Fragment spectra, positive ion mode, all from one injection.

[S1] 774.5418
184.0725 25 C5H15NO4P+
385.2733 380
390.2764 187 C20H41NO4P+
508.2819 25 C27H43NO6P+
633.5219 114
756.5284 17
774.5427 999 precursor
Identity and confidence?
The ion is C45H77NO7P+. (p = 1.00). Elutes at 399 s.

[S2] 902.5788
339.2909 50 C21H39O3+
625.5188 999
885.5474 141 C47H82O13P+ (loss of NH3)
902.5718 227 precursor
Best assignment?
Likely formula C47H81O13P ([M+NH4]+, ion C47H85NO13P+). (p = 1.00). Elutes at 325 s.

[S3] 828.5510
623.5021 19
645.4846 165
769.4770 201 C43H71NaO8P+ (loss of C3H9N)
770.5668 12
828.5493 999 precursor
Identity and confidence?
Likely formula C46H80NO8P ([M+Na]+, ion C46H80NNaO8P+). (p = 0.92). Elutes at 363 s.

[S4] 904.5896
341.3043 51 C21H41O3+
627.5325 999 C41H71O4+
887.5576 182
Identity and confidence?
Likely formula C47H83O13P ([M+NH4]+, ion C47H87NO13P+). (p = 0.99). Elutes at 358 s.

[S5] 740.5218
313.2746 123 C19H37O3+
599.5022 999 C39H67O4+ (loss of C2H8NO4P)
740.5211 503 precursor
Which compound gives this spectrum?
The ion is C41H75NO8P+. Class: Glycerophospholipids. (p = 1.00). Elutes at 379 s.

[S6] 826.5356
146.9814 8 C2H5NaO4P+
184.0734 15
391.2883 8
436.3503 7
643.4684 144
765.4892 6
766.4942 6
767.4586 141
767.5389 7 C45H77NaO6P+ (loss of CHNO2)
768.5472 40 C45H78NaO6P+•
796.5307 8 C45H76NNaO7P+ (loss of CH2O)
808.5783 27
808.6089 8
826.5352 999 precursor
Which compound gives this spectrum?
Likely formula C46H78NO8P ([M+Na]+, ion C46H78NNaO8P+). Class: Glycerophospholipids. (p = 0.97). Elutes at 325 s.

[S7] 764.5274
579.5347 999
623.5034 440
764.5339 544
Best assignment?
Unknown. Elutes at 375 s.

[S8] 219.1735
91.0565 25
98.9761 180
115.0538 21 C9H7+ (loss of C6H16O)
119.0863 58 C9H11+ (loss of C6H12O)
121.1027 44
129.0708 19
133.1023 57 C10H13+ (loss of C5H10O)
145.1018 32 C11H13+ (loss of C4H10O)
147.0840 22
147.1167 21 C11H15+ (loss of C4H8O)
158.9957 37
159.0331 51
161.0963 17 C11H13O+ (loss of C4H10)
161.1334 30 C12H17+ (loss of C3H6O)
173.0998 26
188.1199 32
203.1437 312 C14H19O+ (loss of CH4)
219.1749 999 precursor
Identity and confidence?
The ion is C15H23O+. (p = 1.00). Elutes at 336 s.
Ranked candidates for C15H24O2 [M+H-H2O]+: 3,5-Di-tert-butyl-4-hydroxybenzyl alcohol, CC(C)(C)c1cc(CO)cc(C(C)(C)C)c1O, p=30% | other, p=70%

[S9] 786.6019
125.0001 23 C2H6O4P+
184.0725 239 C5H15NO4P+
522.3536 13 C26H53NO7P+
784.0883 36
786.5952 999 precursor
What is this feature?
phosphatidylcholine; PC 36:2; C44H84NO8P; [M+H]+. Only the total of carbons and double bonds is known. Elutes at 403 s.

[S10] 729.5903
86.0983 33
125.0007 84 C2H6O4P+
184.0737 810 C5H15NO4P+
184.9626 39
711.5814 157 C41H80N2O5P+ (loss of H2O)
727.2640 59
729.5897 999 precursor
Identity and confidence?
Lipid: SM 36:2;O2 (C41H81N2O6P, [M+H]+). Elutes at 355 s.

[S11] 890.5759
327.2898 58 C20H39O3+
613.5190 999 C40H69O4+
832.5781 71
873.5502 167 C46H82O13P+ (loss of NH3)
890.5749 192 precursor
What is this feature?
Lipid: PI 37:4 (C46H81O13P, [M+NH4]+). Only the total of carbons and double bonds is known. Elutes at 338 s.

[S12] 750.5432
203.1797 44 C15H23+
269.2263 39 C20H29+
292.2992 43 C20H38N+
361.2735 817 C23H37O3+
364.2610 99 C18H39NO4P+
387.2895 245 C25H39O3+
390.2766 647 C20H41NO4P+
484.2820 100 C25H43NO6P+
609.5230 461
732.5309 60 C43H75NO6P+ (loss of H2O)
750.5406 999 precursor
Which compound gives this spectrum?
Likely formula C43H76NO7P ([M+H]+, ion C43H77NO7P+). (p = 0.99). Elutes at 402 s.

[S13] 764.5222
184.0739 582 C5H15NO4P+
337.2740 55 C21H37O3+
623.5041 999 C41H67O4+ (loss of C2H8NO4P)
706.5911 47
Best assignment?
The ion is C43H75NO8P+. (p = 0.99). Elutes at 359 s.

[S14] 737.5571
184.0734 13
554.4924 160
678.4865 247 C37H70NNaO6P+ (loss of C3H9N)
737.5587 999 precursor
Best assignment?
Likely formula C40H79N2O6P ([M+Na]+, ion C40H79N2NaO6P+). (p = 0.99). Elutes at 337 s.

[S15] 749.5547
184.0724 13
566.4894 150
690.4813 249 C38H70NNaO6P+ (loss of C3H9N)
691.5643 32
749.5561 999 precursor
Which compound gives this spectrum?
Likely formula C41H79N2O6P ([M+Na]+, ion C41H79N2NaO6P+). Class: Sphingolipids. (p = 0.99). Elutes at 327 s.

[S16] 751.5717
568.5064 157
692.4990 255 C38H72NNaO6P+ (loss of C3H9N)
751.5724 999 precursor
Annotation?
Lipid SM 36:2;O2 (C41H81N2O6P, [M+Na]+); chains and positions are not fixed. (p = 0.96). Elutes at 359 s.

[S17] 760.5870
86.0981 14
125.0000 34 C2H6O4P+
184.0726 266 C5H15NO4P+
184.8582 24
184.9658 15
185.0651 22
185.1682 18
496.3391 23 C24H51NO7P+
758.1579 61
760.5803 999 precursor
What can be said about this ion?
phosphatidylcholine; PC 34:1; C42H82NO8P; [M+H]+. Sum composition; the individual chains are not resolved. Elutes at 395 s.

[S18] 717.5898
125.0001 61 C2H6O4P+
184.0731 796 C5H15NO4P+
699.5800 110 C40H80N2O5P+ (loss of H2O)
715.2979 46
717.5887 999 precursor
Best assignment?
SM 35:1;O2, C40H81N2O6P, [M+H]+; sphingomyelin by its class-specific fragments. Only the total of carbons and double bonds is known. Elutes at 364 s.

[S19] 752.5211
146.9824 14 C2H5NaO4P+
184.0720 7
547.4735 29
569.4532 114
693.4464 154 C37H67NaO8P+ (loss of C3H9N)
752.5193 999 precursor
What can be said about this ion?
Likely formula C40H76NO8P ([M+Na]+, ion C40H76NNaO8P+). (p = 0.98). Elutes at 334 s.

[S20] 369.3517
81.0710 31
95.0862 31 C7H11+
109.1018 36 C8H13+
119.0857 39 C9H11+
133.1017 43 C10H13+
135.1170 74 C10H15+
147.1172 137 C11H15+
149.1315 50
161.1321 122 C12H17+
175.1479 53 C13H19+ (loss of C14H26)
189.1641 33 C14H21+ (loss of C13H24)
203.1799 31 C15H23+ (loss of C12H22)
215.1794 41 C16H23+ (loss of C11H22)
243.2118 49 C18H27+ (loss of C9H18)
257.2272 31 C19H29+ (loss of C8H16)
259.2429 36 C19H31+ (loss of C8H14)
287.2740 33 C21H35+ (loss of C6H10)
369.3530 999 precursor
What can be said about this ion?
The ion is C27H45+. (p = 1.00). Elutes at 356 s.

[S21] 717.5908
184.0736 440 C5H15NO4P+
699.5765 101
717.5886 999 precursor
What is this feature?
sphingomyelin; SM 35:1;O2; C40H81N2O6P; [M+H]+. Elutes at 339 s.

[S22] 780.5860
184.0722 999 C9H12O4+•
575.5058 58 C37H67O4+
597.4847 219 C32H70O7P+ (loss of C13H13N)
625.5189 53
639.5234 143
721.4733 238
758.5674 682
759.5704 666
Identity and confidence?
Precursor ion composition C45H83NO7P+; no structure assigned. Elutes at 383 s.

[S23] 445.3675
139.0761 106 C8H11O2+
149.1317 33
151.0744 20
163.1483 24 C12H19+
165.0546 20 C9H9O3+
165.0914 33 C10H13O2+
193.0894 31
221.1148 24
289.2907 92 C21H37+ (loss of C8H12O3)
307.3001 120 C21H39O+ (loss of C8H10O2)
385.3537 20
389.3071 23 C25H41O3+ (loss of C4H8)
399.3615 28 C28H47O+ (loss of CH2O2)
403.3545 39
417.3758 93 C28H49O2+ (loss of CO)
427.3605 112
428.3849 22
445.3691 999 precursor
Best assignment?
The ion is C29H49O3+. (p = 0.98). Elutes at 354 s.

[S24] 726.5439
337.2736 436 C21H37O3+
390.2776 224
460.2807 34 C23H43NO6P+
585.5239 495 C39H69O3+ (loss of C2H8NO4P)
726.5436 999 precursor
Identity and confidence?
Lipid PE O-36:4 (C41H76NO7P, [M+H]+); chains and positions are not fixed. (p = 0.99). Elutes at 405 s.

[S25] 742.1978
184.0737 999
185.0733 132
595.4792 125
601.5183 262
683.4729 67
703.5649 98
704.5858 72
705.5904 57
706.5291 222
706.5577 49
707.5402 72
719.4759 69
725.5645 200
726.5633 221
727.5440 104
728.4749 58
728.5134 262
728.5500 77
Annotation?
Unassigned. Elutes at 351 s.

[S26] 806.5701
86.0975 14 C5H12N+
124.9996 31 C2H6O4P+
184.0719 257
184.8567 16
185.0639 17
185.1672 14
496.3381 19 C24H51NO7P+
803.9933 63
806.5638 999 precursor
What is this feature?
Level 3: PC 38:6 | C46H80NO8P | [M+H]+. Elutes at 363 s.

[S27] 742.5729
184.0729 232 C5H15NO4P+
313.2739 11 C19H37O3+
314.2780 15
599.5022 26 C39H67O4+ (loss of C3H14NO3P)
600.5064 41
601.5108 271
742.5699 999 precursor
Which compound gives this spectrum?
ether phosphatidylcholine; PC O-34:3; C42H80NO7P; [M+H]+. Sum composition; the individual chains are not resolved. Elutes at 379 s.

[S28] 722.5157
266.2835 16 C18H36N+
359.2577 299 C23H35O3+
364.2609 170 C18H39NO4P+
438.2935 13
482.2608 34
581.4906 117
704.4909 18
722.5093 999 precursor
Annotation?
Likely formula C41H72NO7P ([M+H]+, ion C41H73NO7P+). (p = 0.99). Elutes at 377 s.

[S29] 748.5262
184.0733 972 C5H15NO4P+
185.0761 289
186.0773 117
292.2997 50 C20H38N+
359.2584 999 C23H35O3+
361.2758 160 C23H37O3+
388.2614 112 C20H39NO4P+
390.2768 689 C20H41NO4P+
482.2650 82 C25H41NO6P+
607.5076 486
730.5188 69 C43H73NO6P+ (loss of H2O)
Annotation?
The ion is C43H75NO7P+. Class: Glycerophospholipids. (p = 1.00). Elutes at 380 s.

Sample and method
Source: Homo sapiens
Sample: treatment: rest; method: reversed-phase LC-MS, positive mode, QTOF; clinical group: healthy control; material: plasma
Data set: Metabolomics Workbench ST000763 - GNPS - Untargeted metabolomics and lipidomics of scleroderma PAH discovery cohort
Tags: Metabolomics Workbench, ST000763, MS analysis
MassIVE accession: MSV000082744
